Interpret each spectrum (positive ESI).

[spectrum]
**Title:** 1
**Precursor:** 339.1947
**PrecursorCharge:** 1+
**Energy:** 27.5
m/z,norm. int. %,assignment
57.071,2,C4H9+
79.055,2,C6H7+
81.070,5,C6H9+
83.013,7,C4H3O2+
91.055,4,C7H7+
105.070,4,C8H9+
107.086,2,C8H11+
109.065,6,C7H9O+
119.049,24,C8H7O+
133.101,3,C10H13+
143.085,4,C11H11+
173.096,10,C12H13O+
175.075,3,C11H11O2+
195.117,3,C15H15+
201.127,2,C14H17O+
219.101,6,
219.117,6,C17H15+
223.147,5,C17H19+
233.133,4,C18H17+
237.127,3,C17H17O+
249.127,2,C18H17O+ (C4H10O2 lost)
251.143,3,C18H19O+ (C4H8O2 lost)
261.163,8,C20H21+ (C2H6O3 lost)
265.195,2,C20H25+ (C2H2O3 lost)
277.122,4,C19H17O2+ (C3H10O lost)
279.138,5,C19H19O2+ (C3H8O lost)
283.132,3,C18H19O3+ (C4H8 lost)
291.137,2,C20H19O2+ (C2H8O lost)
292.145,4,C20H20O2+•
293.153,2,C20H21O2+ (C2H6O lost)
293.189,5,C21H25O+ (CH2O2 lost)
297.149,3,C19H21O3+ (C3H6 lost)
303.174,3,C22H23O+ (2 H2O lost)
306.160,2,
321.184,27,C22H25O2+ (H2O lost)
339.195,100,C22H27O3+ precursor
ID: The ion is C22H27O3+.

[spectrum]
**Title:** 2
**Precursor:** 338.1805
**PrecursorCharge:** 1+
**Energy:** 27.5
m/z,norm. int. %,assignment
67.055,4,C5H7+
69.034,5,C4H5O+
81.070,12,C6H9+
83.050,7,C5H7O+
85.029,6,C4H5O2+
85.065,4,
91.055,8,C7H7+
93.071,3,
95.050,4,
95.086,13,C7H11+
97.065,2,
99.081,2,
105.070,4,C8H9+
107.086,4,
109.065,5,C7H9O+
113.060,7,C6H9O2+
113.096,9,C7H13O+
119.049,20,C8H7O+
123.081,10,C8H11O+
133.101,3,
141.054,3,
141.091,23,C8H13O2+
147.044,100,C9H7O2+
157.101,3,
159.065,10,C7H11O4+
159.102,15,C8H15O3+
173.081,3,
175.111,6,C12H15O+
185.081,2,
193.123,5,C12H17O2+
211.133,7,C12H19O3+
221.117,4,
239.127,9,C13H19O4+ (CH9NO4 lost)
257.138,14,C13H21O5+ (CH7NO3 lost)
267.124,2,
275.149,6,C13H23O6+ (CH5NO2 lost)
ID: The ion is C14H28NO8+.

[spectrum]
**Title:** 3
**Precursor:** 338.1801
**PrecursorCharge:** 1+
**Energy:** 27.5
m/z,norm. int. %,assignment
55.019,3,
67.055,2,
79.055,3,
81.070,13,C6H9+
85.029,10,C4H5O2+
95.086,17,C7H11+
97.029,2,
97.065,65,C6H9O+
111.081,3,
123.080,23,C8H11O+
141.091,100,C8H13O2+
142.094,3,
147.044,4,
159.102,12,C8H15O3+
ID: C14H28NO8+; most likely C14H24O8 as [M+NH4]+. No structure assigned.

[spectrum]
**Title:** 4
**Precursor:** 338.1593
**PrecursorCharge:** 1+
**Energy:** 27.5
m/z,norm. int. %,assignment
68.050,5,C4H6N+
70.066,3,
114.055,8,C5H8NO2+
175.075,2,
177.091,5,C11H13O2+
185.096,4,
201.091,2,
205.086,17,C12H13O3+
207.101,2,
213.091,5,C14H13O2+
219.101,12,C13H15O3+
229.122,2,
231.101,19,C14H15O3+
258.149,4,C16H20NO2+ (CH4O4 lost)
259.132,4,
274.143,10,C16H20NO3+ (CH2O2 + H2O lost)
276.159,3,
320.149,100,C17H22NO5+ (H2O lost)
321.152,3,
338.158,6,C17H24NO6+ precursor
ID: C17H24NO6+; most likely C17H23NO6 as [M+H]+. No structure assigned.

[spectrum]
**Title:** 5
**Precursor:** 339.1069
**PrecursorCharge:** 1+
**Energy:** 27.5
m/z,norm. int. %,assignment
91.055,8,C7H7+
119.049,22,C8H7O+
147.044,100,C9H7O2+
148.047,4,
ID: The ion is C16H19O8+.

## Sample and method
Organism listed for the study: Hypericum longistylum
Acquired on: Q Exactive
Title: Reference metabolome of Hypericum longistylum, several tissues, redundant spectra removed
